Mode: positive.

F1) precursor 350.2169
DOMINANT [over 50%]: m/z 93.0703 [C7H9+], 107.0858 [C8H11+], 135.1168 [C10H15+]
MAJOR [15 to 50%]: m/z 85.0289 [C4H5O2+], 95.0859 [C7H11+]
MINOR [4 to 15%]: m/z 79.0548 [C6H7+], 81.0704 [C6H9+], 83.0861 [C6H11+], 91.0547 [C7H7+], 97.0652 [C6H9O+], 109.1015 [C8H13+], 145.0495 [C6H9O4+], 153.1273 [C10H17O+]
TRACE [up to 4%]: m/z 95.0496, 97.0288, 97.1016, 103.0393, 105.0702, 127.0391, 137.1325
-> C16H32NO7+; most likely C16H28O7 as [M+NH4]+. No structure assigned. Class: Prenol lipids. Retention 3.3 min.
Structure candidates for C16H28O7 [M+NH4]+, most likely first: CC(C)C1(OC2OC(CO)C(O)C(O)C2O)CC=C(CO)CC1 (5%); CC(C)=CCC(O)C(C)=CCOC1OC(CO)C(O)C(O)C1O (5%); not listed (90%)

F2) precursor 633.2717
DOMINANT [over 50%]: m/z 633.2723 [C27H46NaO15+ (precursor)]
MAJOR [15 to 50%]: m/z 203.0525 [C6H12NaO6+], 439.2294 [C21H36NaO8+], 453.2093 [C21H34NaO9+]
MINOR [4 to 15%]: m/z 259.1668 [C15H24NaO2+], 383.1671 [C17H28NaO8+], 417.1886, 421.2185, 423.2348 [C21H36NaO7+], 597.2516, 615.2623 [C27H44NaO14+]
TRACE [up to 4%]: m/z 150.9999 [C5H4NaO4+], 191.1045 [C10H16NaO2+], 199.0212 [C6H8NaO6+], 201.0369 [C6H10NaO6+], 261.1821 [C15H26NaO2+], 264.0534, 265.0570, 347.1458, 385.1455, 435.1982 [C21H32NaO8+], 455.2240
-> C27H46NaO15+; most likely C27H46O15 as [M+Na]+. No structure assigned. Retention 3.3 min.

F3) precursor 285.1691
DOMINANT [over 50%]: m/z 81.0340 [C5H5O+], 193.1222 [C12H17O2+], 211.1326 [C12H19O3+], 285.1693 [C15H25O5+ (precursor)]
MAJOR [15 to 50%]: m/z 79.0548 [C6H7+], 81.0704 [C6H9+], 83.0860 [C6H11+], 85.0289 [C4H5O2+], 91.0547 [C7H7+], 93.0703 [C7H9+], 95.0495 [C6H7O+], 105.0702 [C8H9+], 111.0806 [C7H11O+], 119.0857 [C9H11+], 121.1013 [C9H13+], 131.0855 [C10H11+], 133.1011 [C10H13+], 147.1167 [C11H15+], 157.1010 [C12H13+], 175.1116 [C12H15O+]
MINOR [4 to 15%]: m/z 129.0698 [C10H9+], 267.1588 [C15H23O4+]
-> Ion formula C15H25O5+; adduct and structure open. Class: Fatty Acyls. Retention 3.3 min.

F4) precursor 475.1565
DOMINANT [over 50%]: m/z 231.0626 [C11H12NaO4+]
MAJOR [15 to 50%]: m/z 199.0365 [C10H8NaO3+], 249.0731 [C11H14NaO5+]
MINOR [4 to 15%]: m/z 213.0522 [C11H10NaO3+]
TRACE [up to 4%]: m/z 83.0861, 203.0679
-> Ion formula C22H28NaO10+; adduct and structure open. Class: Prenol lipids. Retention 3.3 min.
Structure candidates for C11H14O5 [2M+Na]+, most likely first: Genipin, COC(=O)C1=COC(O)C2C(CO)=CCC12 (30%); not listed (70%)

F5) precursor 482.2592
DOMINANT [over 50%]: m/z 285.1693 [C15H25O5+]
MAJOR [15 to 50%]: m/z 81.0340 [C5H5O+], 193.1222 [C12H17O2+], 211.1326 [C12H19O3+]
MINOR [4 to 15%]: m/z 83.0860 [C6H11+], 85.0289 [C4H5O2+], 95.0495 [C6H7O+], 111.0806 [C7H11O+], 133.1011 [C10H13+], 147.1167 [C11H15+], 157.1011 [C12H13+], 175.1116 [C12H15O+], 267.1587
TRACE [up to 4%]: m/z 79.0547, 81.0704, 91.0547, 93.0703, 105.0701, 119.0856, 121.1013, 131.0855, 149.0958
-> C21H40NO11+; most likely C21H36O11 as [M+NH4]+. No structure assigned. Retention 3.3 min.

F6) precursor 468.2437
DOMINANT [over 50%]: m/z 217.1221 [C14H17O2+], 235.1326 [C14H19O3+], 253.1431 [C14H21O4+]
MAJOR [15 to 50%]: m/z 81.0704 [C6H9+], 95.0859 [C7H11+], 121.0649 [C8H9O+], 193.1223 [C12H17O2+], 199.1116 [C14H15O+], 211.1327 [C12H19O3+], 271.1533, 289.1639
MINOR [4 to 15%]: m/z 93.0704 [C7H9+], 109.0651 [C7H9O+], 137.1324 [C10H17+], 138.1357, 139.0752 [C8H11O2+], 147.1167 [C11H15+], 159.0651 [C7H11O4+], 175.1116 [C12H15O+], 189.1272 [C13H17O+], 207.1377 [C13H19O2+], 229.1430 [C12H21O4+]
-> C20H38NO11+; most likely C20H34O11 as [M+NH4]+. No structure assigned. Retention 3.3 min.

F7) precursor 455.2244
DOMINANT [over 50%]: m/z 455.2248 [C21H36NaO9+ (precursor)]
MINOR [4 to 15%]: m/z 203.0524 [C6H12NaO6+], 275.1616 [C15H24NaO3+], 277.1770 [C15H26NaO3+], 437.2141 [C21H34NaO8+]
TRACE [up to 4%]: m/z 109.0262 [C4H6NaO2+], 201.0370 [C6H10NaO6+], 219.0468, 259.1666 [C15H24NaO2+], 293.1716, 367.1721 [C17H28NaO7+], 385.1835 [C17H30NaO8+]
-> C21H36NaO9+; most likely C21H36O9 as [M+Na]+. No structure assigned. Retention 3.3 min.

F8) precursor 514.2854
DOMINANT [over 50%]: m/z 83.0860 [C6H11+], 97.0288 [C5H5O2+], 157.1586 [C10H21O+]
MAJOR [15 to 50%]: m/z 85.0289 [C4H5O2+], 97.1015 [C7H13+], 175.1691 [C10H23O2+]
MINOR [4 to 15%]: m/z 81.0704 [C6H9+], 115.0392 [C5H7O3+], 127.0390 [C6H7O3+], 137.1324 [C10H17+], 139.1480 [C10H19+], 143.0338 [C6H7O4+], 145.0494 [C6H9O4+], 161.0443 [C6H9O5+]
TRACE [up to 4%]: m/z 95.0859, 193.1222, 203.1641, 267.1588, 285.1693, 299.1851
-> C22H44NO12+; most likely C22H40O12 as [M+NH4]+. No structure assigned. Retention 3.4 min.

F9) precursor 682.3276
DOMINANT [over 50%]: m/z 145.1010 [C11H13+], 159.1166 [C12H15+], 201.1636 [C15H21+]
MAJOR [15 to 50%]: m/z 81.0704 [C6H9+], 83.0497 [C5H7O+], 85.0289 [C4H5O2+], 93.0703 [C7H9+], 95.0859 [C7H11+], 105.0702 [C8H9+], 107.0858 [C8H11+], 109.1014 [C8H13+], 119.0856 [C9H11+], 121.1012 [C9H13+], 127.0390 [C6H7O3+], 131.0855 [C10H11+], 133.1012 [C10H13+], 145.0495 [C6H9O4+], 161.1323 [C12H17+], 163.1114 [C11H15O+], 173.1322 [C13H17+], 219.1741 [C15H23O+], 231.0496 [C9H11O7+]
-> Best ion formula, uncertain: C30H52NO16+. Retention 3.4 min.

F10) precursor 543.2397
DOMINANT [over 50%]: m/z 289.0526 [C9H14NaO9+], 543.2410 [C24H40NaO12+ (precursor)]
MAJOR [15 to 50%]: m/z 277.1772 [C15H26NaO3+]
MINOR [4 to 15%]: m/z 245.0629 [C8H14NaO7+]
TRACE [up to 4%]: m/z 81.0704, 95.0858, 203.0523, 279.1930, 287.0370, 499.2517
-> C24H40NaO12+; most likely C24H40O12 as [M+Na]+. No structure assigned. Retention 3.4 min.

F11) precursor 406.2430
DOMINANT [over 50%]: m/z 179.1429 [C12H19O+]
MAJOR [15 to 50%]: m/z 107.0858 [C8H11+], 161.1323 [C12H17+], 191.1428 [C13H19O+], 209.1534 [C13H21O2+]
MINOR [4 to 15%]: m/z 81.0704 [C6H9+], 121.1013 [C9H13+], 163.1479 [C12H19+], 173.1323 [C13H17+]
TRACE [up to 4%]: m/z 79.0548, 85.0289, 93.0702, 95.0859, 97.0652, 105.0702, 119.0856, 133.1011, 135.1167, 147.1167
-> C19H36NO8+; most likely C19H32O8 as [M+NH4]+. No structure assigned. Retention 3.4 min.

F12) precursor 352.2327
DOMINANT [over 50%]: m/z 81.0704 [C6H9+], 137.1324 [C10H17+]
MAJOR [15 to 50%]: m/z 95.0859 [C7H11+]
MINOR [4 to 15%]: m/z 85.0289 [C4H5O2+], 111.1170 [C8H15+], 155.1429 [C10H19O+]
TRACE [up to 4%]: m/z 79.0548 [C6H7+], 83.0861 [C6H11+], 85.0652, 97.0287 [C5H5O2+], 99.0807 [C6H11O+], 145.0493 [C6H9O4+]
-> Level 3: related to the [M+NH4]+ ion of 2-(hydroxymethyl)-6-[4-(hydroxymethyl)-1-propan-2-ylcyclohex-3-en-1-yl]oxyoxane-3,4,5-triol, CC(C)C1(OC2OC(CO)C(O)C(O)C2O)CC=C(CO)CC1, with +H2 (+2.0157 Da). Formula C16H30O7, [M+NH4]+. Treat the relationship as a lead only. Retention 3.4 min.

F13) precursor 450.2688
DOMINANT [over 50%]: m/z 81.0704 [C6H9+], 93.0703 [C7H9+], 95.0859 [C7H11+], 107.0858 [C8H11+], 121.1013 [C9H13+], 133.1011 [C10H13+], 145.1010 [C11H13+], 149.1323 [C11H17+], 159.1165 [C12H15+], 167.1428 [C11H19O+], 201.1636 [C15H21+], 219.1741 [C15H23O+]
MAJOR [15 to 50%]: m/z 105.0702 [C8H9+], 109.1014 [C8H13+], 119.0857 [C9H11+], 125.0961 [C8H13O+], 131.0854 [C10H11+], 135.1167 [C10H15+], 147.1167 [C11H15+], 161.1323 [C12H17+], 163.1115 [C11H15O+], 173.1324 [C13H17+]
-> C21H40NO9+; most likely C21H36O9 as [M+NH4]+. No structure assigned. This ion alone may not settle the call. Retention 3.4 min.

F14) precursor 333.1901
DOMINANT [over 50%]: m/z 83.0860 [C6H11+], 85.0289 [C4H5O2+]
MAJOR [15 to 50%]: m/z 97.1015 [C7H13+], 103.0393 [C4H7O3+], 131.0339 [C5H7O4+]
MINOR [4 to 15%]: m/z 81.0704 [C6H9+], 85.1016 [C6H13+], 93.0703 [C7H9+], 95.0858 [C7H11+], 153.1271 [C10H17O+], 157.1586 [C10H21O+], 159.0287 [C6H7O5+], 167.1428 [C11H19O+], 177.0392 [C6H9O6+]
TRACE [up to 4%]: m/z 97.0288, 107.0858, 109.1013, 113.0232, 135.1168, 137.1324, 139.1481, 167.0698
-> Ion formula C16H29O7+; adduct and structure open. Retention 3.4 min.

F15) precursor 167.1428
DOMINANT [over 50%]: m/z 84.9602, 107.0858 [C8H11+], 109.1014 [C8H13+]
MAJOR [15 to 50%]: m/z 93.0703 [C7H9+], 121.1013 [C9H13+], 149.1324 [C11H17+]
MINOR [4 to 15%]: m/z 81.0704 [C6H9+], 83.0860 [C6H11+], 95.0859 [C7H11+], 97.0651 [C6H9O+], 102.9705, 111.0207, 111.0806 [C7H11O+], 123.1169 [C9H15+], 167.1428 [C11H19O+ (precursor)]
TRACE [up to 4%]: m/z 79.0548, 91.0546, 105.0702, 125.9863
-> Ion formula C11H19O+; adduct and structure open. Possibly an in-source product of F13. Retention 3.5 min.

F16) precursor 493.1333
DOMINANT [over 50%]: m/z 317.0650 [C16H13O7+]
MAJOR [15 to 50%]: m/z 195.0650 [C10H11O4+], 302.0416 [C15H10O7+•]
TRACE [up to 4%]: m/z 133.0647, 177.0543
-> Ion formula C23H25O12+; adduct and structure open. Class: Flavonoids. Retention 3.5 min.

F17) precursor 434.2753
DOMINANT [over 50%]: m/z 107.0858 [C8H11+], 149.1324 [C11H17+]
MAJOR [15 to 50%]: m/z 81.0704 [C6H9+], 85.0289 [C4H5O2+], 93.0703 [C7H9+], 95.0859 [C7H11+], 109.1014 [C8H13+], 121.1012 [C9H13+], 133.1011 [C10H13+], 145.1010 [C11H13+], 159.1167 [C12H15+], 167.1429 [C11H19O+], 201.1635 [C15H21+], 219.1740 [C15H23O+]
MINOR [4 to 15%]: m/z 85.0653, 105.0701 [C8H9+], 111.0806 [C7H11O+], 119.0856 [C9H11+], 145.0494, 161.1323 [C12H17+], 163.0599, 163.1115 [C11H15O+]
-> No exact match. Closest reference: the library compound, CC(O)C=CC1C(C)C(OC2OC(CO)C(O)C(O)C2O)C(O)CC1(C)C ([M+NH4]+ 408.2592), shifted by +26.0157 (+C2H2). So [M+NH4]+ of C21H36O8. Treat the relationship as a lead only. Retention 3.5 min.

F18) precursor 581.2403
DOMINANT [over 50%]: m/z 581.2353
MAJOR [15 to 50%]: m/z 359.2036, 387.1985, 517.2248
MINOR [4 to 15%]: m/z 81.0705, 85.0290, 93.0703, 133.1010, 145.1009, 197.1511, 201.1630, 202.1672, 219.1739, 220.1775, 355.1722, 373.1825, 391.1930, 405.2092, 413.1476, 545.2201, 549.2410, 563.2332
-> Unassigned. Retention 3.5 min.

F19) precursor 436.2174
DOMINANT [over 50%]: m/z 93.0703 [C7H9+], 107.0858 [C8H11+], 135.1168 [C10H15+]
MAJOR [15 to 50%]: m/z 85.0289 [C4H5O2+], 95.0859 [C7H11+], 97.0288 [C5H5O2+], 105.0186 [C3H5O4+], 127.0391 [C6H7O3+]
MINOR [4 to 15%]: m/z 79.0548 [C6H7+], 81.0341 [C5H5O+], 81.0704 [C6H9+], 87.0082 [C3H3O3+], 91.0547 [C7H7+], 99.0445 [C5H7O2+], 105.0702 [C8H9+], 109.0287 [C6H5O2+], 109.1015 [C8H13+], 145.0494 [C6H9O4+], 153.1272 [C10H17O+], 159.0287 [C6H7O5+], 231.0498 [C9H11O7+]
TRACE [up to 4%]: m/z 95.0496
-> C19H34NO10+; most likely C19H30O10 as [M+NH4]+. No structure assigned. Retention 3.5 min.
Structure candidates for C19H30O10 [M+NH4]+, most likely first: CC(C)C1=CC(OC2OC(COC(=O)CC(=O)O)C(O)C(O)C2O)C(C)(O)CC1 (11%); CC(C)C1=C(OC2OC(COC(=O)CC(=O)O)C(O)C(O)C2O)CC(C)(O)CC1 (4%); not listed (85%)

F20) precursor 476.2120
DOMINANT [over 50%]: m/z 97.0288 [C5H5O2+], 115.0392 [C5H7O3+], 133.0496 [C5H9O4+]
MAJOR [15 to 50%]: m/z 85.0290 [C4H5O2+], 87.0446 [C4H7O2+], 165.0910 [C10H13O2+]
MINOR [4 to 15%]: m/z 127.0391 [C6H7O3+], 137.0597 [C8H9O2+], 145.0496 [C6H9O4+], 150.0760 [C5H12NO4+], 175.1481, 189.0908 [C12H13O2+], 201.0911
TRACE [up to 4%]: m/z 105.0702, 119.0857, 124.0521, 169.0496 [C8H9O4+], 207.1018 [C12H15O3+], 241.0707, 243.1012 [C15H15O3+], 259.0817 [C11H15O7+], 277.0916 [C11H17O8+]
-> Level 3: related to the [M+NH4]+ ion of a known compound, CC(C)=CCc1cc(OC2OC(COC3OCC(O)(CO)C3O)C(O)C(O)C2O)ccc1O, with -CH2 (-14.0157 Da). Ion C21H34NO11+, neutral C21H30O11. Treat the relationship as a lead only. Retention 3.5 min.

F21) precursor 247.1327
DOMINANT [over 50%]: m/z 211.1116 [C15H15O+]
MAJOR [15 to 50%]: m/z 186.1039 [C13H14O+•]
MINOR [4 to 15%]: m/z 124.0871, 157.1010 [C12H13+], 159.1167 [C12H15+], 173.1321 [C13H17+], 183.1166 [C14H15+], 185.0960 [C13H13O+], 187.1116 [C13H15O+], 189.1272 [C13H17O+], 193.1009 [C15H13+], 196.0883 [C14H12O+•], 199.1115 [C14H15O+], 201.1275 [C14H17O+], 217.1221 [C14H17O2+], 229.1221 [C15H17O2+], 247.1319 [C15H19O3+ (precursor)]
TRACE [up to 4%]: m/z 168.0930, 171.1166
-> Ion formula C15H19O3+; adduct and structure open. Retention 3.6 min.

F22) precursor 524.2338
DOMINANT [over 50%]: m/z 81.0704 [C6H9+], 137.1324 [C10H17+], 317.0500
MAJOR [15 to 50%]: m/z 85.0289 [C4H5O2+], 95.0859 [C7H11+], 97.0288 [C5H5O2+], 131.0339 [C5H7O4+], 159.0287 [C6H7O5+]
MINOR [4 to 15%]: m/z 85.0653 [C5H9O+], 103.0393 [C4H7O3+], 107.0858 [C8H11+], 111.1171 [C8H15+], 113.0235 [C5H5O3+], 119.0339 [C4H7O4+], 141.0181 [C6H5O4+], 155.1429 [C10H19O+], 177.0391 [C6H9O6+], 243.0494 [C10H11O7+], 271.0444 [C11H11O8+], 289.0548, 453.1754 [C22H29O10+], 524.2338 [C22H38NO13+ (precursor)]
-> C22H38NO13+; most likely C22H34O13 as [M+NH4]+. No structure assigned. Retention 3.6 min.

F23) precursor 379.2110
DOMINANT [over 50%]: m/z 201.1636 [C15H21+], 203.1793 [C15H23+]
MAJOR [15 to 50%]: m/z 81.0704 [C6H9+], 85.0289 [C4H5O2+], 93.0703 [C7H9+], 95.0860 [C7H11+], 105.0702 [C8H9+], 107.0859 [C8H11+], 109.1014 [C8H13+], 119.0857 [C9H11+], 121.1013 [C9H13+], 133.1012 [C10H13+], 135.1168 [C10H15+], 145.1012 [C11H13+], 147.1168 [C11H15+], 159.1168 [C12H15+], 161.1324 [C12H17+], 231.1742 [C16H23O+], 273.1844 [C18H25O2+], 333.2057 [C20H29O4+], 361.2009 [C21H29O5+], 379.2112 [C21H31O6+ (precursor)]
-> Ion formula C21H31O6+; adduct and structure open. Retention 3.6 min.

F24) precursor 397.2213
DOMINANT [over 50%]: m/z 81.0704 [C6H9+], 105.0702 [C8H9+], 107.0859 [C8H11+], 119.0857 [C9H11+], 147.1167 [C11H15+], 203.1793 [C15H23+]
MAJOR [15 to 50%]: m/z 93.0703 [C7H9+], 95.0859 [C7H11+], 109.1015 [C8H13+], 121.1013 [C9H13+], 123.1169 [C9H15+], 133.1012 [C10H13+], 135.1168 [C10H15+], 161.1324 [C12H17+], 163.1480 [C12H19+]
MINOR [4 to 15%]: m/z 79.0548 [C6H7+], 85.0289 [C4H5O2+], 91.0547 [C7H7+], 145.1010 [C11H13+], 149.1324 [C11H17+], 175.1481 [C13H19+], 221.1898 [C15H25O+]
-> Ion formula C21H33O7+; adduct and structure open. Retention 3.6 min.

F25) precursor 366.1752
DOMINANT [over 50%]: m/z 85.0289 [C4H5O2+], 105.0185 [C3H5O4+], 127.0390 [C6H7O3+]
MAJOR [15 to 50%]: m/z 87.0081 [C3H3O3+], 97.0288 [C5H5O2+], 99.0444 [C5H7O2+], 109.0287 [C6H5O2+], 145.0494 [C6H9O4+], 159.0287 [C6H7O5+], 231.0498
MINOR [4 to 15%]: m/z 81.0340 [C5H5O+], 81.0702 [C6H9+], 83.0859 [C6H11+], 95.0860 [C7H11+], 123.1169 [C9H15+], 151.1119 [C10H15O+], 169.1220 [C10H17O2+], 209.1169 [C12H17O3+], 295.1164, 325.1613
TRACE [up to 4%]: m/z 108.0445, 213.0393
-> C15H28NO9+; most likely C15H24O9 as [M+NH4]+. No structure assigned. Retention 3.6 min.
Structure candidates for C15H24O9 [M+NH4]+, most likely first: CCC=CCCOC1OC(COC(=O)CC(=O)O)C(O)C(O)C1O (43%); not listed (57%)

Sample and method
Organism or sample type: Stachytarpheta cayennensis
Mass spectrometer: Q Exactive
Preparation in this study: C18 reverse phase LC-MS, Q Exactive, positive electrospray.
Sample metadata: latitude and longitude as deposited: 21.63 N, 158.04 W; method: C18 reverse phase, positive mode, Q Exactive; material: plant; extract: methanol-water (4:1)
Data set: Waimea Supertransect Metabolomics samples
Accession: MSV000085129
